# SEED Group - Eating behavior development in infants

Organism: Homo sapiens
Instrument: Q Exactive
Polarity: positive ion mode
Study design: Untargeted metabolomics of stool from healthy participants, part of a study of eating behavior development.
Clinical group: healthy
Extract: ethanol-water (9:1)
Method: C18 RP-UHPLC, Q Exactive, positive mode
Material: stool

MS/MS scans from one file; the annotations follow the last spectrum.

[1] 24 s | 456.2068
- s (>25%): 276.1436 [C12H22NO6+]; 258.1332 [C12H20NO5+]; 230.1386 [C11H20NO4+]; 86.0965 [C5H12N+]
- m (5-25%): 212.1280 [C11H18NO3+]; 166.0862 [C9H12NO2+]; 159.1492; 132.1018 [C6H14NO2+]; 120.0807 [C8H10N+]; 85.0285 [C4H5O2+]
[2] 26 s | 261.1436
- s (>25%): 243.1334 [C11H19N2O4+ (loss of H2O)]; 197.1283 [C10H17N2O2+ (loss of CH2O2 + H2O)]; 132.1018 [C6H14NO2+]; 86.0965 [C5H12N+]; 84.0444 [C4H6NO+]
- m (5-25%): 148.0604 [C5H10NO4+]; 143.1178 [C7H15N2O+]; 129.0657 [C5H9N2O2+]; 102.0549 [C4H8NO2+]; 84.0808 [C5H10N+]
[3] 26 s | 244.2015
- s (>25%): 244.2018 [precursor]; 114.0913 [C6H12NO+]; 100.0756 [C5H10NO+]
- m (5-25%): 227.1753 [C12H23N2O2+ (loss of NH3)]; 208.0968; 128.1069 [C7H14NO+]; 127.0500 [C5H7N2O2+]; 86.0964 [C5H12N+]; 84.0808 [C5H10N+]; 72.0810 [C4H10N+]
[4] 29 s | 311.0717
- s (>25%): 311.0718 [precursor]; 239.0513 [C6H11N2O8+ (loss of C3H4O2)]; 231.0463 [C4H11N2O9+ (loss of C5H4O)]; 213.0357 [C4H9N2O8+ (loss of C5H6O2)]; 203.0517 [C3H11N2O8+]; 117.0546 [C5H9O3+]
- m (5-25%): 185.0410 [C3H9N2O7+]; 105.0033; 99.0441 [C5H7O2+]; 81.0336 [C5H5O+]
[5] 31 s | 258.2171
- s (>25%): 258.2173 [precursor]; 128.1069 [C7H14NO+]; 114.0913 [C6H12NO+]; 100.0756 [C5H10NO+]
- m (5-25%): 241.1907 [C13H25N2O2+ (loss of NH3)]; 142.1227 [C8H16NO+]; 84.0808 [C5H10N+]; 72.0810 [C4H10N+]
- w (<5%): 171.1491; 86.0965 [C5H12N+]
[6] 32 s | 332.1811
- s (>25%): 197.1284 [C10H17N2O2+]; 187.1076 [C8H15N2O3+]; 173.0921 [C7H13N2O3+]; 132.1019 [C6H14NO2+]; 86.0965 [C5H12N+]; 72.0810 [C4H10N+]
- m (5-25%): 157.1336 [C8H17N2O+]; 155.0815 [C7H11N2O2+]; 102.0549 [C4H8NO2+]; 90.0549 [C3H8NO2+]
[7] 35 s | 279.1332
- s (>25%): 136.0756 [C8H10NO+]; 116.0705 [C5H10NO2+]; 70.0654 [C4H8N+]
- m (5-25%): 279.1336 [precursor]; 262.1069 [C14H16NO4+ (loss of NH3)]; 251.0798; 234.1121 [C13H16NO3+ (loss of CH3NO)]; 233.0695; 207.0538; 163.0278
[8] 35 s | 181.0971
- s (>25%): 138.0913 [C8H12NO+ (loss of HNCO)]
- m (5-25%): 176.9808; 164.0706 [C9H10NO2+ (loss of NH3)]; 162.1276; 136.0758 [C8H10NO+ (loss of CH3NO)]; 110.0964 [C7H12N+ (loss of C2HNO2)]; 86.0965; 84.0809 [C5H10N+ (loss of C4H3NO2)]
- w (<5%): 93.0699 [C7H9+ (loss of C2H4N2O2)]; 72.0810 [C4H10N+]
[9] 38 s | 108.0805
- s (>25%): 108.0807 [precursor]
- m (5-25%): 96.0331; 93.0573 [C6H7N+•]; 91.0542 [C7H7+ (loss of NH3)]; 56.9652
- w (<5%): 105.0384; 86.0964; 84.0808; 84.0151; 82.0176
[10] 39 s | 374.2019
- s (>25%): 226.0822 [C9H12N3O4+]; 132.0766 [C4H10N3O2+]; 129.1021 [C6H13N2O+]; 87.0553 [C3H7N2O+]; 86.0965 [C5H12N+]; 84.0808 [C5H10N+]; 72.0810 [C4H10N+]
- m (5-25%): 243.1083 [C9H15N4O4+]; 84.0444 [C4H6NO+]; 70.0654 [C4H8N+]
[11] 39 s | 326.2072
- s (>25%): 326.2078 [precursor]; 213.1233 [C10H17N2O3+]; 211.1441 [C11H19N2O2+]; 133.0859; 110.0712 [C5H8N3+]; 89.0597; 88.1121 [C5H14N+]; 88.0757 [C4H10NO+]; 86.0965 [C5H12N+]; 70.0654 [C4H8N+]
[12] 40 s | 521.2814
- s (>25%): 437.2396; 335.1960; 307.2008 [C17H27N2O3+]; 305.1853; 277.1905 [C16H25N2O2+]; 230.1386 [C11H20NO4+]; 212.1280 [C11H18NO3+]; 194.1174 [C11H16NO2+]; 164.1069 [C10H14NO+]; 86.0964 [C5H12N+]
[13] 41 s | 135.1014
- s (>25%): 84.9597; 73.0650 [C4H9O+ (loss of C2H6O2)]; 56.9652
- m (5-25%): 123.0710; 102.9702; 91.0541; 89.0597 [C4H9O2+ (loss of C2H6O)]; 86.0965
- w (<5%): 120.9808; 97.9912
[14] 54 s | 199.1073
- s (>25%): 176.9805; 138.0914 [C8H12NO+ (loss of CH3NO2)]; 122.0600 [C7H8NO+ (loss of C2H7NO2)]; 87.0553 [C3H7N2O+]; 84.9597
- m (5-25%): 181.0971 [C9H13N2O2+ (loss of H2O)]; 164.0704 [C9H10NO2+ (loss of H2O + NH3)]; 111.0804 [C7H11O+ (loss of C2H4N2O2)]; 86.0965 [C5H12N+]; 84.0808 [C5H10N+]
[15] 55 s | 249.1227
- s (>25%): 249.1213 [precursor]; 232.0967 [C13H14NO3+ (loss of NH3)]; 231.1127 [C13H15N2O2+ (loss of H2O)]; 214.0862 [C13H12NO2+ (loss of H2O + NH3)]; 172.0756 [C11H10NO+ (loss of C2H7NO2)]; 158.0964 [C11H12N+ (loss of C2H5NO3)]; 144.0807 [C10H10N+]
- m (5-25%): 188.0705 [C11H10NO2+ (loss of C2H7NO)]; 168.0808 [C12H10N+ (loss of CH7NO3)]; 86.0964 [C5H12N+]
[16] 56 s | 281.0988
- s (>25%): 162.0410 [C6H4N5O+]; 136.0618 [C5H6N5+]
- m (5-25%): 281.0986 [precursor]; 240.0178; 208.0966; 176.0707; 166.0862; 120.0806; 120.0656 [C4H10NO3+]; 86.0965
[17] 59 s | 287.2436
- s (>25%): 171.1491 [C9H19N2O+]; 143.1179 [C7H15N2O+]; 100.0756 [C5H10NO+]; 72.0810 [C4H10N+]
- m (5-25%): 287.2439 [precursor]; 171.1130 [C8H15N2O2+]; 144.1018 [C7H14NO2+]; 116.0706 [C5H10NO2+]; 87.0441 [C4H7O2+]; 70.0654 [C4H8N+]
[18] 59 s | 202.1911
- s (>25%): 202.1937 [precursor]; 185.1647 [C10H21N2O+ (loss of NH3)]; 184.1331; 125.0596; 114.0913 [C6H12NO+ (loss of C4H12N2)]; 86.0965 [C5H12N+]; 84.9597; 72.0810 [C4H10N+]
- m (5-25%): 142.0862; 84.0808 [C5H10N+]
[19] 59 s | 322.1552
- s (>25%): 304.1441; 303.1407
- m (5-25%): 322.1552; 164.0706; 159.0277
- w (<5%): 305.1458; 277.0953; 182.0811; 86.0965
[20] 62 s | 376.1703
- s (>25%): 245.0766 [C9H13N2O6+]; 217.0821 [C8H13N2O5+]; 181.0606 [C8H9N2O3+]; 132.1019 [C6H14NO2+]; 102.0549 [C4H8NO2+]; 86.0964 [C5H12N+]; 84.0809 [C5H10N+]; 84.0445 [C4H6NO+]; 70.0654 [C4H8N+]
- m (5-25%): 199.0710 [C8H11N2O4+]

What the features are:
1 (456.2068): Composition C18H34NO12+; not identified further.
2 (261.1436): Ion C11H21N2O5+, likely [M+H]+ of C11H20N2O5; structure open.
Ranked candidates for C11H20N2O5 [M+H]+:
  0.19 Glu-Leu, CC(C)CC(NC(=O)C(N)CCC(=O)O)C(=O)O
  0.10 glutamylisoleucine, CCC(C)C(NC(=O)C(N)CCC(=O)O)C(=O)O
  0.71 none of these
3 (244.2015): Composition C12H26N3O2+; not identified further. Likely class: Carboxylic acids and derivatives.
4 (311.0717): Formula C9H14N2O10 ([M+H]+), rings plus double bonds: 4. No structure assigned.
5 (258.2171): Ion C13H28N3O2+, likely [M+H]+ of C13H27N3O2; structure open.
Ranked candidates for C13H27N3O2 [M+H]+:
  0.12 CCCC(=O)NCCCCNCCCNC(C)=O (in silico)
  0.07 CCCC(=O)NCCCNCCCCNC(C)=O (in silico)
  0.81 none of these
6 (332.1811): Ion C14H26N3O6+, likely [M+H]+ of C14H25N3O6; structure open.
Ranked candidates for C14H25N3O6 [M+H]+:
  0.14 Asp-Val-Val, CC(C)C(NC(=O)C(NC(=O)C(N)CC(=O)O)C(C)C)C(=O)O
  0.86 none of these
7 (279.1332): Composition C14H19N2O4+; not identified further. Likely class: Carboxylic acids and derivatives. May be an in-source fragment.
8 (181.0971): Composition C9H13N2O2+; not identified further.
9 (108.0805): Ion C7H10N+, likely [M+H]+ of C7H9N; structure open. Likely class: Benzene and substituted derivatives.
Ranked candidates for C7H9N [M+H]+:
  0.19 4-Methylaniline, Cc1ccc(N)cc1
  0.15 o-Toluidine, Cc1ccccc1N
  0.66 none of these
10 (374.2019): Ion C15H28N5O6+, likely [M+H]+ of C15H27N5O6; structure open. Likely class: Polypeptides.
Ranked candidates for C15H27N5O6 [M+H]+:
  0.05 Asn-Gln-Ile, CCC(C)C(NC(=O)C(CCC(N)=O)NC(=O)C(N)CC(N)=O)C(=O)O
  0.05 Asn-Gln-Leu, CC(C)CC(NC(=O)C(CCC(N)=O)NC(=O)C(N)CC(N)=O)C(=O)O
  0.90 none of these
11 (326.2072): Ion C16H28N3O4+, likely [M+H]+ of C16H27N3O4; structure open.
Ranked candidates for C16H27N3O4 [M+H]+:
  0.22 Ile-Pro-Pro, CCC(C)C(N)C(=O)N1CCCC1C(=O)N1CCCC1C(=O)O
  0.14 Leu-Pro-Pro, CC(C)CC(N)C(=O)N1CCCC1C(=O)N1CCCC1C(=O)O
  0.64 none of these
12 (521.2814): Ion C22H41N4O10+, likely [M+H]+ of C22H40N4O10; structure open. Likely class: Carboxylic acids and derivatives.
13 (135.1014): Ion C6H15O3+, likely [M+H]+ of C6H14O3; structure open.
Ranked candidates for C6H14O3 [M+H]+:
  0.15 2-(2-Ethoxyethoxy)ethanol, CCOCCOCCO
  0.85 none of these
14 (199.1073): Composition C9H15N2O3+; not identified further.
15 (249.1227): Ion C13H17N2O3+, likely [M+H]+ of C13H16N2O3; structure open.
Ranked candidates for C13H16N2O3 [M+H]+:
  0.19 2-amino-3-[2-(2-hydroxyethyl)-1H-indol-3-yl]propanoic acid, NC(Cc1c(CCO)[nH]c2ccccc12)C(=O)O
  0.03 NC(CC12OCCC1Nc1ccccc12)C(=O)O
  0.03 NC(CC12CCOC1Nc1ccccc12)C(=O)O
  0.75 none of these
16 (281.0988): Ion C10H13N6O4+, likely [M+H]+ of C10H12N6O4; structure open.
Ranked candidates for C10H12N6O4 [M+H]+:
  0.47 3-hydroxy-2-(7H-purin-6-ylcarbamoylamino)butanoic acid, CC(O)C(NC(=O)Nc1ncnc2nc[nH]c12)C(=O)O
  0.53 none of these
17 (287.2436): Ion C14H31N4O2+, likely [M+H]+ of C14H30N4O2; structure open.
Ranked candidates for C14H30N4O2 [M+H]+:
  0.41 N1,N12-Diacetylspermine, CC(=O)NCCCNCCCCNCCCNC(C)=O
  0.04 CC(=O)N(CCCN)CCCCN(CCCN)C(C)=O
  0.55 none of these
18 (202.1911): Ion C10H24N3O+, likely [M+H]+ of C10H23N3O; structure open.
Ranked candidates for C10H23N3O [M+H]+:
  0.11 N-[4-(4-aminobutylamino)butyl]acetamide, CC(=O)NCCCCNCCCCN
  0.03 N-[3-(4-aminobutylamino)propyl]propanamide, CCC(=O)NCCCNCCCCN (in silico)
  0.86 none of these
19 (322.1552): Not annotated.
20 (376.1703): Ion C15H26N3O8+, likely [M+H]+ of C15H25N3O8; structure open.
Ranked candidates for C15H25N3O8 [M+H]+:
  0.10 Asp-Glu-Leu, CC(C)CC(NC(=O)C(CCC(=O)O)NC(=O)C(N)CC(=O)O)C(=O)O
  0.07 Asp-Glu-Ile, CCC(C)C(NC(=O)C(CCC(=O)O)NC(=O)C(N)CC(=O)O)C(=O)O
  0.04 Glu-Asp-Ile, CCC(C)C(NC(=O)C(CC(=O)O)NC(=O)C(N)CCC(=O)O)C(=O)O
  0.79 none of these
